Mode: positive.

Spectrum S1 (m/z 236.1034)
218.0923 1.00 C11H12N3O2+ / 150.0662 0.49 C7H8N3O+ / 200.0818 0.27 C11H10N3O+ / 236.1030 0.24 precursor / 162.0663 0.21 C8H8N3O+ / 219.0951 0.21 / 190.0986 0.20 C10H12N3O+ / 149.0596 0.20 C9H9O2+ / 176.0472 0.17 C10H8O3+• / 173.0682 0.11 / 135.0554 0.08 C7H7N2O+ / 151.0683 0.07 / 163.0683 0.07 / 201.0816 0.07
Assignment: Likely formula C11H13N3O3 ([M+H]+, ion C11H14N3O3+). It comes off at 77 s.
Ranked candidates for C11H13N3O3 [M+H]+: 0.18 O=C(O)CCCNc1nc2ccc(O)cc2[nH]1 (in silico) | 0.82 not listed

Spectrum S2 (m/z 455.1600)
223.0873 1.00 / 224.0896 0.15 / 251.0950 0.11 C13H16ClN2O+ / 196.0757 0.10 C13H10NO+ / 208.0739 0.08 C8H15ClNO3+ / 229.1553 0.06 / 333.1809 0.05 C19H21N6+ / 120.0826 0.05 / 169.0529 0.04 C8H10ClN2+ / 207.0671 0.04 / 124.0740 0.04 / 222.0813 0.04 / 195.0904 0.04 / 391.1310 0.03
Assignment: Likely formula C22H23ClN6O3 ([M+H]+, ion C22H24ClN6O3+). It comes off at 266 s.

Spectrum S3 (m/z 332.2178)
173.1288 1.00 C8H17N2O2+ / 128.1063 0.20 C7H14NO+ / 174.1320 0.13 / 233.1300 0.07 C13H17N2O2+ / 129.1036 0.07 / 201.1220 0.04 C9H17N2O3+ / 136.0773 0.04 / 105.0650 0.04 / 132.0805 0.03
Assignment: Likely formula C15H29N3O5 ([M+H]+, ion C15H30N3O5+). Likely class: Carboxylic acids and derivatives. It comes off at 200 s.

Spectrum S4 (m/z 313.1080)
211.0762 1.00 C14H11O2+ / 147.0447 1.00 C9H7O2+ / 253.0864 0.89 C16H13O3+ / 277.0863 0.55 C18H13O3+ / 267.1016 0.46 C17H15O3+ / 149.0591 0.45 C9H9O2+ / 295.0976 0.40 C18H15O4+ / 119.0492 0.39 C8H7O+ / 173.0609 0.26 C11H9O2+ / 212.0810 0.22 / 254.0917 0.21 / 249.0920 0.20 C17H13O2+ / 225.0917 0.19 C15H13O2+ / 271.0983 0.17 C16H15O4+
Assignment: Ion formula C18H17O5+; adduct and structure open. It comes off at 262 s.

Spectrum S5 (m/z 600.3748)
242.1518 1.00 / 171.1138 0.83 C8H15N2O2+ / 143.1184 0.50 C7H15N2O+ / 313.2254 0.20 / 228.1367 0.19 / 299.1737 0.16 / 370.2453 0.15 / 483.3342 0.15 / 310.2121 0.13 C16H28N3O3+ / 203.1391 0.13 C9H19N2O3+ / 276.1236 0.13 / 412.2588 0.12 C24H34N3O3+ / 341.2188 0.12 / 270.1815 0.12 C13H24N3O3+
Assignment: Likely formula C27H49N7O8 ([M+H]+, ion C27H50N7O8+). It comes off at 246 s.

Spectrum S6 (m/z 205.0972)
146.0601 1.00 C9H8NO+ / 118.0647 0.88 C8H8N+ from *c1c[nH]c2ccccc12 / 143.0727 0.56 C10H9N+• / 144.0802 0.47 C10H10N+ / 142.0652 0.37 C10H8N+ / 132.0804 0.23 C9H10N+ from *Cc1c[nH]c2ccccc12 / 115.0541 0.23 C9H7+ / 130.0647 0.22 C9H8N+ indolylmethyl (quinolinium) / 170.0600 0.22 C11H8NO+ / 188.0712 0.20 C11H10NO2+ / 159.0918 0.17 C10H11N2+ tryptophan immonium / 117.0587 0.16 / 147.0636 0.15 / 119.0675 0.13
Assignment: Tryptophan, C11H12N2O2, [M+H]+, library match (level 2). SMILES OC(=O)C(N)Cc1c[nH]c2ccccc12. Belongs to Organoheterocyclic compounds / Indoles and derivatives. It comes off at 55 s.

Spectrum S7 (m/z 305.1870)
180.1030 1.00 C10H14NO2+ / 138.0913 0.17 C8H12NO+ / 181.1054 0.12 / 124.0764 0.11 C7H10NO+ / 108.0800 0.10 C7H10N+ / 120.0806 0.10 C8H10N+ / 121.0877 0.08 / 166.0874 0.08 C9H12NO2+ / 162.0927 0.06 / 245.1675 0.05 / 106.0660 0.03 / 139.0927 0.03
Assignment: Ion formula C17H25N2O3+; adduct and structure open. It comes off at 273 s.

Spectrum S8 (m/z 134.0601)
134.0606 1.00 precursor / 106.0650 0.77 C7H8N+ / 105.0333 0.39 C7H5O+ / 117.0568 0.22 C8H7N+• / 116.0489 0.15 C8H6N+ / 106.0372 0.13 / 89.0378 0.12 C7H5+ / 107.0673 0.12 / 104.0485 0.11 C7H6N+ / 107.0485 0.08 C7H7O+ / 112.9676 0.07 / 97.9687 0.06 / 127.0279 0.05 / 105.0589 0.05
Assignment: Likely formula C8H7NO ([M+H]+, ion C8H8NO+). Likely class: Indoles and derivatives. It comes off at 181 s.
Ranked candidates for C8H7NO [M+H]+: 0.18 2-Oxindole, O=C1Cc2ccccc2N1 | 0.04 3-hydroxyindole, Oc1c[nH]c2ccccc12 | 0.78 not listed

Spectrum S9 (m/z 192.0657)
146.0603 1.00 C9H8NO+ / 128.0498 0.89 C9H6N+ / 132.0442 0.29 C8H6NO+ from *C1C(O)=Nc2ccccc21 / 147.0628 0.12 / 129.0523 0.09 / 118.0645 0.06 C8H8N+ / 104.0493 0.03 C7H6N+ / 101.0377 0.03 C8H5+
Assignment: Neutral formula C10H9NO3 ([M+H]+); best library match (2-oxo-2,3-dihydro-1H-indol-3-yl)acetic acid, SMILES O=C(O)CC1C(O)=Nc2ccccc21. It comes off at 180 s.

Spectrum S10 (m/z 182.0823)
136.0752 1.00 C8H10NO+ / 137.0802 0.14 / 97.9690 0.10 / 164.0694 0.09 / 139.0952 0.07 / 141.9645 0.07 / 114.9349 0.06 / 118.9631 0.06 / 119.0499 0.06 C8H7O+ / 93.0526 0.06 / 140.0675 0.06 / 138.0329 0.05 / 115.0540 0.05 / 138.0586 0.05
Assignment: Ion formula C9H12NO3+; adduct and structure open. May be an in-source fragment. It comes off at 255 s.

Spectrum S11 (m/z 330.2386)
171.1488 1.00 C9H19N2O+ / 173.1278 0.58 C8H17N2O2+ / 231.1714 0.18 C11H23N2O3+ / 167.0899 0.18 / 199.1397 0.17 / 129.1017 0.15 C6H13N2O+ / 120.0828 0.13 / 312.1228 0.13 / 185.1622 0.11 / 175.1176 0.10 / 136.0759 0.10 C8H10NO+ / 110.0715 0.09 C5H8N3+ / 255.1140 0.09 / 233.1274 0.09
Assignment: Ion formula C16H32N3O4+; adduct and structure open. It comes off at 191 s.
Ranked candidates for C16H31N3O4 [M+H]+: 0.15 Val-Val-Ile, CCC(C)C(NC(=O)C(NC(=O)C(N)C(C)C)C(C)C)C(=O)O | 0.04 COC(=O)C(NC(=O)C(NC(=O)C(N)C(C)C)C(C)C)C(C)C | 0.81 not listed

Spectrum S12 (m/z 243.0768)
197.0709 1.00 C12H9N2O+ / 215.0819 0.69 C12H11N2O2+ / 170.0599 0.28 C11H8NO+ / 198.0732 0.15 / 216.0863 0.09 / 169.0761 0.07 C11H9N2+ / 171.0647 0.07 / 142.0654 0.06 C10H8N+ / 168.0682 0.04 / 225.0668 0.04 C13H9N2O2+ / 217.0889 0.04 / 243.0805 0.04 / 179.0607 0.03 / 115.0524 0.03
Assignment: Likely formula C13H10N2O3 ([M+H]+, ion C13H11N2O3+). It comes off at 158 s.
Ranked candidates for C13H10N2O3 [M+H]+: 0.08 Cc1nc(C(=O)O)cc2c1[nH]c1ccc(O)cc12 (in silico) | 0.04 5-(6-hydroxy-1H-indol-3-yl)-1H-pyrrole-2-carboxylic acid, O=C(O)c1ccc(-c2c[nH]c3cc(O)ccc23)[nH]1 | 0.03 Cc1nc(C(=O)O)cc2c1[nH]c1cc(O)ccc12 (in silico) | 0.03 5-(4-hydroxy-1H-indol-3-yl)-1H-pyrrole-2-carboxylic acid, O=C(O)c1ccc(-c2c[nH]c3cccc(O)c23)[nH]1 | 0.82 not listed

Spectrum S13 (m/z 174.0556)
128.0498 1.00 C9H6N+ / 146.0607 0.45 C9H8NO+ / 132.0442 0.45 C8H6NO+ / 129.0520 0.26 / 119.0488 0.19 C8H7O+ / 147.0675 0.15 / 118.0658 0.12 C8H8N+ / 130.0460 0.11 / 104.0697 0.08 / 133.0527 0.08 / 145.0463 0.07 / 134.0629 0.07 / 103.0559 0.07 / 117.0541 0.07
Assignment: Ion formula C10H8NO2+; adduct and structure open. It comes off at 185 s.
Ranked candidates for C10H9NO3 [M+H-H2O]+: 0.30 (2-oxo-2,3-dihydro-1H-indol-3-yl)acetic acid, O=C(O)CC1C(O)=Nc2ccccc21 | 0.70 not listed

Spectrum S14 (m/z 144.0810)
144.0808 1.00 precursor / 117.0567 0.67 C8H7N+• / 115.0544 0.65 C9H7+ / 116.0571 0.23 / 127.0550 0.21 C10H7+ / 128.0545 0.17 / 142.0648 0.13 / 91.0530 0.13 / 118.0632 0.07 / 113.0309 0.07 / 119.0647 0.07 / 109.9102 0.06 / 114.0463 0.06 / 51.8981 0.06
Assignment: Ion formula C10H10N+; adduct and structure open. Likely class: Indoles and derivatives. It comes off at 75 s.

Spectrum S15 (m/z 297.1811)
297.1816 1.00 precursor / 197.1288 0.10 C10H17N2O2+ / 198.1126 0.09 C10H16NO3+ / 136.0759 0.08 C8H10NO+ / 120.0814 0.07 C8H10N+ / 279.1718 0.06 C15H23N2O3+ / 180.1014 0.06 C10H14NO2+ / 129.1006 0.04 / 162.0930 0.03 / 130.0478 0.03 / 130.0660 0.03 C9H8N+ / 147.0448 0.03 C9H7O2+ / 107.0847 0.03 C8H11+ / 97.0757 0.03 C5H9N2+
Assignment: Likely formula C15H24N2O4 ([M+H]+, ion C15H25N2O4+). It comes off at 190 s.

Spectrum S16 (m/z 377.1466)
243.0881 1.00 C12H11N4O2+ from *n1c2nc(=O)[nH]c(=O)c-2nc2cc(C)c(C)cc21 / 377.1466 0.31 precursor / 172.0865 0.19 C10H10N3+ / 244.0919 0.13 / 216.0764 0.11 C11H10N3O2+ / 200.0820 0.10 C11H10N3O+ / 261.1224 0.07 C14H17N2O3+ / 198.0661 0.05 C11H8N3O+ / 359.1377 0.05 / 277.1175 0.04 C14H17N2O4+ / 136.0767 0.03 / 279.1359 0.03 / 217.0777 0.03
Assignment: C17H20N4O6, seen as [M+H]+; assigned to Riboflavin, Cc1cc2nc3c(=O)[nH]c(=O)nc-3n(CC(O)C(O)C(O)CO)c2cc1C. Likely class: Pteridines and derivatives. It comes off at 196 s.
Ranked candidates for C17H20N4O6 [M+H]+: 0.92 Riboflavin, Cc1cc2nc3c(=O)[nH]c(=O)nc-3n(CC(O)C(O)C(O)CO)c2cc1C | 0.08 not listed

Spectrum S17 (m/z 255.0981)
238.0714 1.00 C11H12NO5+ / 138.0183 0.90 C6H4NO3+ / 237.0889 0.37 / 137.0342 0.24 C6H5N2O2+ / 119.0230 0.22 / 219.0759 0.19 C11H11N2O3+ / 239.0747 0.17 / 101.0589 0.14 C5H9O2+ / 220.0599 0.11 C11H10NO4+ / 194.0820 0.11 C10H12NO3+ / 94.0270 0.08 / 201.0681 0.08 / 139.0189 0.07 / 206.0847 0.07
Assignment: Ion formula C11H15N2O5+; adduct and structure open. It comes off at 177 s.

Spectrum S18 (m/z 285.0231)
108.0449 1.00 C6H6NO+ / 156.0122 0.89 C6H6NO2S+ / 130.0176 0.18 C4H5ClN3+ / 92.0492 0.14 C6H6N+ / 109.0478 0.09 / 157.0153 0.06 / 132.0137 0.05 / 158.0099 0.04
Assignment: Level 2: Sulfachloropyridazine | C10H9ClN4O2S | [M+H]+ | Nc1ccc(S(=O)(=O)Nc2ccc(Cl)nn2)cc1 Could also be Sulfaclozine (Nc1ccc(S(=O)(=O)Nc2cncc(Cl)n2)cc1). It comes off at 218 s.

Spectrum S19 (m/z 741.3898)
741.3893 1.00 precursor / 180.1022 0.04 / 173.0837 0.02 C6H10FN4O+ / 215.1413 0.02 C8H16FN6+ / 217.1144 0.02 / 439.1693 0.02 / 133.0881 0.02 / 739.2390 0.02 / 201.1237 0.02 C9H17N2O3+ / 120.0812 0.01 / 129.0992 0.01 / 374.1617 0.01 / 137.0607 0.01 / 205.0997 0.01 C8H14FN2O3+
Assignment: Ion C40H50FN8O5+; neutral C40H49FN8O5, RDBE 20; structure open. It comes off at 257 s.

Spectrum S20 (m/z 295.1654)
136.0755 1.00 C8H10NO+ / 295.1642 0.50 precursor / 195.1131 0.33 C10H15N2O2+ / 119.0478 0.22 / 137.0774 0.18 / 133.0757 0.14 C8H9N2+ / 91.0521 0.11 / 196.1168 0.10 / 110.0728 0.10 / 119.0677 0.08 / 180.1026 0.08 C10H14NO2+ / 123.0433 0.08 C7H7O2+ / 233.1285 0.07 C13H17N2O2+ / 177.1021 0.07 C10H13N2O+
Assignment: Likely formula C15H22N2O4 ([M+H]+, ion C15H23N2O4+). Likely class: Carboxylic acids and derivatives. It comes off at 143 s.
Ranked candidates for C15H22N2O4 [M+H]+: 0.07 2-(6-aminohexanoylamino)-3-(4-hydroxyphenyl)propanoic acid, NCCCCCC(=O)NC(Cc1ccc(O)cc1)C(=O)O | 0.07 H-Tyr-Ile-OH, CCC(C)C(NC(=O)C(N)Cc1ccc(O)cc1)C(=O)O | 0.06 H-Tyr-Leu-OH, CC(C)CC(NC(=O)C(N)Cc1ccc(O)cc1)C(=O)O | 0.05 H-Leu-Tyr-OH, CC(C)CC(N)C(=O)NC(Cc1ccc(O)cc1)C(=O)O | 0.75 not listed

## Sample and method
Species: Homo sapiens
Mass spectrometer: maXis
Study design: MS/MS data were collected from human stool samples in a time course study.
Material: stool
Method: maXis instrument, MS/MS
Project: Human Stool Study from Human Stool
Accession: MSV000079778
